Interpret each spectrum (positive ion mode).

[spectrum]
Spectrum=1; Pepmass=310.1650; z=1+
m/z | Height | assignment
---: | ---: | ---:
124.1122 | 2 | C8H14N+ loss of C8H10O5
207.0652 | 2 | C11H11O4+ loss of C5H13NO
220.0968 | 2 | C12H14NO3+ loss of C4H10O2
247.1083 | 2 | 
250.1443 | 2 | C14H20NO3+ loss of C2H4O2
251.0914 | 32 | C13H15O5+ loss of C3H9N
265.1181 | 5 | 
265.1800 | 2 | 
275.1022 | 2 | 
292.0827 | 3 | 
292.1236 | 4 | 
292.1561 | 3 | 
293.1132 | 9 | 
310.1654 | 100 | C16H24NO5+ (precursor)
Interpretation: Composition C16H24NO5+; not identified further. Retention time: 1.1 min.

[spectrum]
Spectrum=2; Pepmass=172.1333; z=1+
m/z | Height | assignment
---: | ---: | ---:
84.0446 | 4 | C4H6NO+ loss of C5H12O
96.0808 | 7 | C6H10N+ loss of C3H8O2
112.0395 | 4 | 
112.0759 | 7 | C6H10NO+ loss of C3H8O
113.0598 | 4 | C6H9O2+ loss of C3H9N
113.0835 | 5 | 
114.0915 | 19 | C6H12NO+ loss of C3H6O
130.0865 | 5 | C6H12NO2+ loss of C3H6
130.9668 | 4 | 
136.1124 | 3 | C9H14N+ loss of 2 H2O
148.9773 | 5 | 
154.0863 | 5 | 
154.1228 | 14 | C9H16NO+ loss of H2O
172.1334 | 100 | C9H18NO2+ (precursor)
Interpretation: Likely formula C9H17NO2 ([M+H]+, ion C9H18NO2+). Retention time: 1.2 min.

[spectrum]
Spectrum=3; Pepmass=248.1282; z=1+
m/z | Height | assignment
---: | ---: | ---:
128.0708 | 1 | C6H10NO2+ loss of C8H8O
139.0752 | 1 | C8H11O2+ loss of C6H7NO
141.0546 | 2 | C7H9O3+ loss of C7H9N
156.0656 | 4 | C7H10NO3+ loss of C7H8
156.0799 | 1 | 
170.0814 | 1 | C8H12NO3+ loss of C6H6
202.0865 | 1 | C12H12NO2+ loss of C2H6O
202.1235 | 1 | C13H16NO+ loss of CH2O2
204.1012 | 1 | C12H14NO2+ loss of C2H4O
220.0969 | 1 | C12H14NO3+ loss of C2H4
224.9282 | 2 | 
230.0791 | 2 | 
230.1182 | 3 | C14H16NO2+ loss of H2O
248.1284 | 100 | C14H18NO3+ (precursor)
Interpretation: Composition C14H18NO3+; not identified further. Retention time: 1.4 min.

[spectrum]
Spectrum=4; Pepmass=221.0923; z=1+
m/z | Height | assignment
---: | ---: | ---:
111.0443 | 2 | 
130.0652 | 17 | C9H8N+ loss of C2H5NO3
132.0445 | 6 | C8H6NO+ loss of C3H7NO2
157.0761 | 8 | C10H9N2+ loss of CH2O2 + H2O
158.0602 | 31 | C10H8NO+ loss of CH5NO2
161.0960 | 2 | 
171.0856 | 3 | 
175.0868 | 100 | C10H11N2O+ loss of CH2O2
176.0708 | 2 | 
177.1019 | 4 | 
203.0824 | 5 | C11H11N2O2+ loss of H2O
203.1188 | 4 | 
204.0663 | 5 | C11H10NO3+ loss of NH3
221.0926 | 45 | C11H13N2O3+ (precursor)
Interpretation: Composition C11H13N2O3+; not identified further. Retention time: 1.6 min.

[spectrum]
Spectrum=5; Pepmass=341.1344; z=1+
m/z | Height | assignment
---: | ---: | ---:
232.0968 | 17 | C13H14NO3+ loss of C2H7NO4
260.0926 | 15 | C14H14NO4+ loss of CH7NO3
263.1017 | 16 | 
278.1013 | 24 | 
281.1129 | 16 | C13H17N2O5+ loss of C2H4O2
295.1293 | 18 | C14H19N2O5+ loss of CH2O2
296.1159 | 23 | 
305.1121 | 29 | 
306.0967 | 30 | C15H16NO6+ loss of H2O + NH3
323.0866 | 24 | 
323.1236 | 71 | C15H19N2O6+ loss of H2O
323.1617 | 17 | 
324.1061 | 61 | 
341.1363 | 100 | C15H21N2O7+ (precursor)
Interpretation: Composition C15H21N2O7+; not identified further. Retention time: 1.7 min.

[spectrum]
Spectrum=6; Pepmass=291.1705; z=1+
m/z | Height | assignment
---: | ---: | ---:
175.1480 | 1 | 
202.1232 | 3 | 
229.0970 | 1 | 
245.1301 | 2 | 
247.1076 | 3 | 
247.1446 | 2 | 
255.0764 | 3 | 
255.1492 | 3 | 
259.1077 | 1 | 
263.1399 | 1 | 
273.0871 | 5 | 
273.1253 | 5 | 
273.1599 | 100 | C16H21N2O2+ loss of H2O
291.1714 | 88 | C16H23N2O3+ (precursor)
Interpretation: Composition C16H23N2O3+; not identified further. Retention time: 2.0 min.

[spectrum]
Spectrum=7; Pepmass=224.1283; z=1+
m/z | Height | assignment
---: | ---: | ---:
85.0285 | 5 | C4H5O2+ loss of C8H13NO
99.0442 | 8 | C5H7O2+ loss of C7H11NO
101.0600 | 6 | C5H9O2+ loss of C7H9NO
113.0596 | 3 | 
115.0391 | 6 | C5H7O3+ loss of C7H11N
121.0284 | 8 | C7H5O2+ loss of C5H13NO
143.0704 | 8 | C7H11O3+ loss of C5H7N
157.0495 | 7 | 
165.0548 | 100 | C9H9O3+ loss of C3H9N
178.0860 | 6 | C10H12NO2+ loss of C2H6O
192.0653 | 3 | 
206.0792 | 8 | 
206.1155 | 8 | 
224.1257 | 36 | C12H18NO3+ (precursor)
Interpretation: Composition C12H18NO3+; not identified further. Retention time: 2.1 min.

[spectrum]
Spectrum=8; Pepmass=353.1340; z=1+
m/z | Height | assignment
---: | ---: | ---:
275.1027 | 10 | C14H15N2O4+ loss of C2H6O3
289.1163 | 11 | C12H19NO7+•
291.1343 | 13 | C15H19N2O4+ loss of CH2O3
293.1132 | 13 | C14H17N2O5+ loss of C2H4O2
303.1348 | 12 | 
307.1290 | 15 | C15H19N2O5+ loss of CH2O2
317.1102 | 15 | 
318.0995 | 15 | 
321.1089 | 13 | C15H17N2O6+ loss of CH4O
335.1238 | 67 | C16H19N2O6+ loss of H2O
335.1613 | 17 | 
336.1069 | 31 | 
336.1564 | 20 | 
353.1343 | 100 | C16H21N2O7+ (precursor)
Interpretation: Composition C16H21N2O7+; not identified further. Retention time: 2.1 min.

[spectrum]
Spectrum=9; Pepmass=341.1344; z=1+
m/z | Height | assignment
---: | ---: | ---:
261.1318 | 27 | 
263.1045 | 17 | 
277.1204 | 25 | 
278.1033 | 34 | C14H16NO5+ loss of CH5NO2
281.1138 | 17 | C13H17N2O5+ loss of C2H4O2
295.1292 | 24 | C14H19N2O5+ loss of CH2O2
296.1112 | 21 | 
305.1114 | 32 | 
306.0990 | 39 | 
309.1089 | 16 | C14H17N2O6+ loss of CH4O
323.1239 | 88 | C15H19N2O6+ loss of H2O
323.1625 | 21 | 
324.1057 | 70 | 
341.1359 | 100 | C15H21N2O7+ (precursor)
Interpretation: Composition C15H21N2O7+; not identified further. Retention time: 2.1 min.

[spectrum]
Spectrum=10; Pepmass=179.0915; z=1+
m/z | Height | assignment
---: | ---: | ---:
87.0443 | 11 | C4H7O2+ loss of C3H8O3
89.0599 | 7 | C4H9O2+ loss of C3H6O3
103.0391 | 3 | 
107.0705 | 2 | 
117.0547 | 100 | C5H9O3+ loss of C2H6O2
119.0701 | 1 | 
161.0707 | 1 | 
Interpretation: Likely formula C7H14O5 ([M+H]+, ion C7H15O5+). Retention time: 2.2 min.
Possible structures for C7H14O5 [M+H]+ (probability): 2-(2-hydroxyethoxy)ethyl 2-methoxyacetate, COCC(=O)OCCOCCO, p=0.17 | not listed, p=0.83

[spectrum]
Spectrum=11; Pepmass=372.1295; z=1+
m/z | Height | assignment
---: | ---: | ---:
245.0814 | 32 | C14H13O4+ loss of C2H9NO5
273.0761 | 33 | C15H13O5+ loss of CH9NO4
273.1124 | 47 | 
291.0867 | 51 | C15H15O6+ loss of CH7NO3
291.1226 | 27 | 
301.1074 | 34 | 
309.0981 | 44 | C15H17O7+ loss of CH5NO2
319.0818 | 48 | C16H15O7+ loss of 2 H2O + NH3
319.1183 | 63 | 
337.0929 | 100 | C16H17O8+ loss of H2O + NH3
337.1296 | 59 | 
354.1184 | 34 | C16H20NO8+ loss of H2O
355.1017 | 75 | C16H19O9+ loss of NH3
355.1424 | 25 | 
Interpretation: Composition C16H22NO9+; not identified further. Retention time: 2.2 min.

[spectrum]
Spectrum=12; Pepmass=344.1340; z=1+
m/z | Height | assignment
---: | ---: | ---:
89.0599 | 100 | C4H9O2+
133.0861 | 75 | C6H13O3+
177.1123 | 16 | C8H17O4+ loss of C7H5NO4
217.0861 | 8 | C13H13O3+ loss of C2H9NO5
245.1172 | 7 | 
263.0911 | 14 | C14H15O5+ loss of CH7NO3
281.1015 | 11 | C14H17O6+ loss of CH5NO2
291.0867 | 13 | C15H15O6+ loss of 2 H2O + NH3
291.1227 | 12 | 
309.0976 | 26 | C15H17O7+ loss of H2O + NH3
309.1339 | 12 | 
326.1251 | 7 | 
327.1069 | 19 | C15H19O8+ loss of NH3
327.2014 | 38 | 
Interpretation: Likely formula C15H18O8 ([M+NH4]+, ion C15H22NO8+). Retention time: 2.4 min.

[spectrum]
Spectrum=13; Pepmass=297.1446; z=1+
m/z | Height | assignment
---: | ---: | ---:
110.0602 | 14 | C6H8NO+ loss of C8H13NO4
190.1230 | 8 | C12H16NO+ loss of C2H5NO4
233.1306 | 11 | 
234.1124 | 10 | C13H16NO3+ loss of CH5NO2
237.1239 | 8 | C12H17N2O3+ loss of C2H4O2
251.1401 | 10 | C13H19N2O3+ loss of CH2O2
252.1217 | 9 | 
261.1228 | 8 | C14H17N2O3+ loss of 2 H2O
262.1081 | 11 | C14H16NO4+ loss of H2O + NH3
265.1195 | 7 | C13H17N2O4+ loss of CH4O
279.0985 | 13 | 
279.1342 | 35 | C14H19N2O4+ loss of H2O
280.1196 | 26 | 
297.1458 | 100 | C14H21N2O5+ (precursor)
Interpretation: Composition C14H21N2O5+; not identified further. Retention time: 2.5 min.

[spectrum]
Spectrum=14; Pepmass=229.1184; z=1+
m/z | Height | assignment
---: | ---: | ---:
84.0446 | 59 | C4H6NO+ loss of C6H11NO3
86.0967 | 2 | C5H12N+ loss of C5H5NO4
100.0758 | 1 | C5H10NO+ loss of C5H7NO3
116.0707 | 4 | C5H10NO2+ loss of C5H7NO2
118.0864 | 52 | C5H12NO2+ loss of C5H5NO2
130.0868 | 2 | 
138.0914 | 9 | C8H12NO+ loss of C2H5NO3
151.0757 | 1 | 
155.1180 | 8 | C8H15N2O+ loss of C2H2O3
183.1131 | 100 | C9H15N2O2+ loss of CH2O2
184.1127 | 2 | 
211.1086 | 2 | C10H15N2O3+ loss of H2O
212.0924 | 1 | 
229.1192 | 10 | C10H17N2O4+ (precursor)
Interpretation: C10H16N2O4, [M+H]+: Pyroglutamylvaline or an isomer (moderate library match). C(=O)(O)C(NC(=O)C1CCC(=O)N1)C(C)C. Retention time: 2.5 min.

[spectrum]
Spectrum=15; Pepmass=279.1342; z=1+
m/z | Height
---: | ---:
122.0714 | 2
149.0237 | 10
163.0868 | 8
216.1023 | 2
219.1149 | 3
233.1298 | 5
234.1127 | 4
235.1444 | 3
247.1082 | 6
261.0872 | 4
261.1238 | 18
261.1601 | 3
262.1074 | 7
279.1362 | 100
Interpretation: No confident match or formula. Retention time: 2.6 min.

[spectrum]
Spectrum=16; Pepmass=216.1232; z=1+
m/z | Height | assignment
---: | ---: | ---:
83.0495 | 5 | C5H7O+ loss of C5H11NO3
87.0806 | 28 | C5H11O+ loss of C5H7NO3
97.0649 | 19 | C6H9O+ loss of C4H9NO3
98.0602 | 7 | C5H8NO+ loss of C5H10O3
100.0757 | 11 | C5H10NO+ loss of C5H8O3
111.0806 | 17 | C7H11O+ loss of C3H7NO3
124.0758 | 10 | C7H10NO+ loss of C3H8O3
125.0598 | 46 | C7H9O2+ loss of C3H9NO2
139.0755 | 32 | C8H11O2+ loss of C2H7NO2
142.0864 | 19 | C7H12NO2+ loss of C3H6O2
157.0862 | 100 | C8H13O3+ loss of C2H5NO
184.0970 | 5 | C9H14NO3+ loss of CH4O
198.1126 | 5 | C10H16NO3+ loss of H2O
216.1224 | 14 | C10H18NO4+ (precursor)
Interpretation: Composition C10H18NO4+; not identified further. Retention time: 2.7 min.

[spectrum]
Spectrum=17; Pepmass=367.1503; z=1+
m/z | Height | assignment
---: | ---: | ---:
289.1187 | 12 | C15H17N2O4+ loss of C2H6O3
303.1300 | 16 | 
304.1199 | 12 | 
307.1288 | 14 | C15H19N2O5+ loss of C2H4O2
317.1136 | 16 | C16H17N2O5+ loss of CH6O2
321.1440 | 16 | C16H21N2O5+ loss of CH2O2
331.1253 | 18 | 
332.1159 | 21 | 
335.1245 | 29 | C16H19N2O6+ loss of CH4O
349.1389 | 61 | C17H21N2O6+ loss of H2O
349.1769 | 10 | 
350.1277 | 38 | 
350.1730 | 11 | 
367.1504 | 100 | C17H23N2O7+ (precursor)
Interpretation: Composition C17H23N2O7+; not identified further. Retention time: 3.0 min.

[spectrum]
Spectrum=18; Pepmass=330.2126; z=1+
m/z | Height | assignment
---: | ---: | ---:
87.0443 | 100 | C4H7O2+
89.0598 | 9 | C4H9O2+
131.0704 | 9 | C6H11O3+ loss of C7H21NO5
133.0860 | 6 | C6H13O3+ loss of C7H19NO5
175.0969 | 27 | C8H15O4+ loss of C5H17NO4
231.1019 | 6 | 
249.1126 | 10 | 
263.1491 | 6 | C12H23O6+ loss of CH9NO2
277.1096 | 13 | 
295.0839 | 10 | 
295.1207 | 22 | 
313.0940 | 6 | 
313.1319 | 14 | 
330.2100 | 21 | C13H32NO8+ (precursor)
Interpretation: Composition C13H32NO8+; not identified further. Another ion of the same compound would help confirm this. Retention time: 3.1 min.

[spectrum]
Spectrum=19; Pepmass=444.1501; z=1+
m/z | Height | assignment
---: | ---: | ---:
285.1124 | 32 | C17H17O4+ loss of C2H9NO7
317.1024 | 41 | C17H17O6+ loss of C2H9NO5
327.1229 | 37 | 
345.0964 | 38 | C18H17O7+ loss of CH9NO4
345.1335 | 60 | 
363.1073 | 69 | C18H19O8+ loss of CH7NO3
363.1449 | 42 | 
373.1284 | 58 | 
381.1156 | 54 | 
391.1012 | 63 | 
391.1398 | 82 | 
409.1125 | 100 | C19H21O10+ loss of H2O + NH3
409.1521 | 77 | 
427.1126 | 39 | 
Interpretation: Likely formula C19H22O11 ([M+NH4]+, ion C19H26NO11+). Retention time: 3.3 min.

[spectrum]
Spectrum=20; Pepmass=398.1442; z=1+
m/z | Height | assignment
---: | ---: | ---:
271.0969 | 28 | C16H15O4+ loss of C2H9NO5
299.1281 | 46 | 
317.1027 | 51 | C17H17O6+ loss of CH7NO3
317.1391 | 52 | 
327.1229 | 28 | 
335.1139 | 48 | C17H19O7+ loss of CH5NO2
345.0969 | 50 | C18H17O7+ loss of 2 H2O + NH3
345.1338 | 67 | 
363.1082 | 100 | C18H19O8+ loss of H2O + NH3
363.1454 | 90 | 
380.1328 | 43 | 
381.1210 | 98 | 
381.1589 | 53 | 
398.1439 | 32 | C18H24NO9+ (precursor)
Interpretation: Composition C18H24NO9+; not identified further. Retention time: 3.3 min.

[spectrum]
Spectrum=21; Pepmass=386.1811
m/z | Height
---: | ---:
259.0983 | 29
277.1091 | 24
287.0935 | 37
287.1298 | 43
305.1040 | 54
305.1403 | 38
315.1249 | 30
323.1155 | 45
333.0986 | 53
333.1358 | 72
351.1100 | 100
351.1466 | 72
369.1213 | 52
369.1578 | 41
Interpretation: Unassigned. Retention time: 3.4 min.

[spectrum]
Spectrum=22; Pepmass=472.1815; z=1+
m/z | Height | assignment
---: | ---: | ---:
285.1126 | 35 | 
313.1074 | 39 | C18H17O5+ loss of C3H13NO6
327.1232 | 34 | C19H19O5+ loss of C2H11NO6
331.1182 | 37 | C18H19O6+ loss of C3H11NO5
345.1339 | 41 | C19H21O6+ loss of C2H9NO5
359.1125 | 44 | C19H19O7+ loss of C2H11NO4
373.1278 | 55 | C20H21O7+ loss of CH9NO4
377.1239 | 41 | C19H21O8+ loss of C2H9NO3
391.1397 | 81 | C20H23O8+ loss of CH7NO3
401.1171 | 46 | 
409.1540 | 40 | 
419.1314 | 95 | 
437.1450 | 100 | C21H25O10+ loss of H2O + NH3
455.1613 | 34 | 
Interpretation: Likely formula C21H26O11 ([M+NH4]+, ion C21H30NO11+). Retention time: 3.9 min.

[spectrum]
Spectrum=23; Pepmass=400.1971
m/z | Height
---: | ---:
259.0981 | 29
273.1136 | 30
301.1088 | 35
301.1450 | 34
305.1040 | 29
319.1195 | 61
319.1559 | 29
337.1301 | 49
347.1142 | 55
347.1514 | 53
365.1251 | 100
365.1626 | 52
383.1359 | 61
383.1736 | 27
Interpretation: Not annotated. Retention time: 4.1 min.

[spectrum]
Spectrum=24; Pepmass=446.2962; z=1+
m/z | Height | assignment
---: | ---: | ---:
87.0442 | 6 | C4H7O2+
89.0598 | 85 | C4H9O2+
103.0755 | 100 | C5H11O2+
133.0860 | 59 | C6H13O3+
147.1017 | 39 | C7H15O3+
177.1124 | 15 | C8H17O4+
351.1078 | 7 | 
365.1230 | 9 | 
375.1441 | 7 | 
393.1170 | 7 | 
393.1548 | 9 | 
411.1278 | 10 | 
411.1678 | 7 | 
429.2691 | 16 | C19H41O10+ loss of NH3
Interpretation: Likely formula C19H40O10 ([M+NH4]+, ion C19H44NO10+). Retention time: 4.3 min.
Possible structures for C19H40O10 [M+NH4]+ (probability): nonaethylene glycol monomethyl ether, COCCOCCOCCOCCOCCOCCOCCOCCOCCO, p=0.25 | not listed, p=0.75

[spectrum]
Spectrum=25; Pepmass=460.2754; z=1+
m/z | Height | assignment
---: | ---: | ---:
87.0442 | 4 | C4H7O2+
89.0598 | 37 | C4H9O2+
117.0547 | 100 | C5H9O3+
133.0860 | 26 | C6H13O3+
161.0811 | 10 | C7H13O4+
177.1124 | 6 | C8H17O4+
347.1120 | 4 | 
361.1278 | 4 | 
365.1233 | 4 | 
379.1389 | 5 | 
393.1171 | 4 | 
407.1331 | 6 | 
425.1414 | 7 | 
443.2479 | 5 | C19H39O11+ loss of NH3
Interpretation: Likely formula C19H38O11 ([M+NH4]+, ion C19H42NO11+). Retention time: 4.3 min.
Possible structures for C19H38O11 [M+NH4]+ (probability): COC(=O)COCCOCCOCCOCCOCCOCCOCCOCCO, p=0.23 | O=C(O)CCOCCOCCOCCOCCOCCOCCOCCOCCO, p=0.07 | not listed, p=0.70

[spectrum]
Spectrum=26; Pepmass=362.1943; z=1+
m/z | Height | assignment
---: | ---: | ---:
89.0598 | 100 | C4H9O2+
107.0259 | 94 | C4H8ClO+
133.0860 | 69 | C6H13O3+
151.0522 | 72 | C6H12ClO2+
177.1126 | 17 | C8H17O4+ loss of C6H16ClNO3
195.0784 | 34 | C8H16ClO3+ loss of C6H17NO4
267.0865 | 16 | 
281.1384 | 16 | 
299.1129 | 19 | 
309.1335 | 22 | 
327.1077 | 17 | 
327.1437 | 24 | 
345.1691 | 71 | 
362.1965 | 33 | C14H33ClNO7+ (precursor)
Interpretation: Likely formula C14H29ClO7 ([M+NH4]+, ion C14H33ClNO7+). Retention time: 4.7 min.
Possible structures for C14H29ClO7 [M+NH4]+ (probability): OCCOCCOCCOCCOCCOCCOCCCl, p=0.43 | not listed, p=0.57

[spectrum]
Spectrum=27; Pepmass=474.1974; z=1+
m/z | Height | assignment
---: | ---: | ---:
301.1071 | 47 | 
315.1228 | 52 | C18H19O5+ loss of C3H13NO6
319.1179 | 42 | 
333.1335 | 44 | C18H21O6+ loss of C3H11NO5
343.1176 | 45 | C19H19O6+ loss of C2H13NO5
347.1126 | 41 | C18H19O7+ loss of C3H13NO4
361.1281 | 73 | C19H21O7+ loss of C2H11NO4
375.1438 | 48 | C20H23O7+ loss of CH9NO4
379.1396 | 72 | C19H23O8+ loss of C2H9NO3
389.1229 | 61 | C20H21O8+ loss of CH11NO3
393.1550 | 69 | C20H25O8+ loss of CH7NO3
407.1344 | 72 | C20H23O9+ loss of CH9NO2
421.1448 | 80 | 
439.1604 | 100 | C21H27O10+ loss of H2O + NH3
Interpretation: Composition C21H32NO11+; not identified further. Retention time: 5.1 min.

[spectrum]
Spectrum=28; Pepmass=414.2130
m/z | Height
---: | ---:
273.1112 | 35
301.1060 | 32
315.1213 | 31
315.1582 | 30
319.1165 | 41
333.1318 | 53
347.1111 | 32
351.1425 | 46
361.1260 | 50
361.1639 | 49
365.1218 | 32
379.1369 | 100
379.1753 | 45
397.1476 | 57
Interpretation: Not annotated. Retention time: 5.1 min.

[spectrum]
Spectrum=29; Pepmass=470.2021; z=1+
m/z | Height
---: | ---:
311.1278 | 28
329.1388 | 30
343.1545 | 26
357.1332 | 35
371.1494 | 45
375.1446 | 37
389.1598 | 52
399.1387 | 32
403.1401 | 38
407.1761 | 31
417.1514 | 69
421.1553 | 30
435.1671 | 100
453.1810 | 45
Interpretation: No confident match or formula. Retention time: 5.1 min.

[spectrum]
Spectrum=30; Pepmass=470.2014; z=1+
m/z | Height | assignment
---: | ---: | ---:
311.1273 | 34 | C19H19O4+ loss of C3H13NO6
329.1382 | 38 | C19H21O5+ loss of C3H11NO5
343.1172 | 28 | C19H19O6+ loss of C3H13NO4
357.1331 | 43 | C20H21O6+ loss of C2H11NO4
371.1488 | 39 | C21H23O6+ loss of CH9NO4
375.1439 | 52 | C20H23O7+ loss of C2H9NO3
389.1589 | 62 | C21H25O7+ loss of CH7NO3
399.1401 | 32 | 
403.1392 | 40 | C21H23O8+ loss of CH9NO2
407.1764 | 37 | 
417.1534 | 67 | 
421.1542 | 32 | 
435.1653 | 100 | C22H27O9+ loss of H2O + NH3
453.1801 | 41 | 
Interpretation: Likely formula C22H28O10 ([M+NH4]+, ion C22H32NO10+). Retention time: 5.2 min.

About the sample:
Source given for the study: Ocean Environmental Samples
MS platform: Q Exactive
Study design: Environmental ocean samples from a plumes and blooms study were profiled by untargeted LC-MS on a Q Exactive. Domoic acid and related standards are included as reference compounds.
Method: Q Exactive LC-MS
Study: 220420 PlumesBlooms EnvMetabOrbi
Tags: Ocean
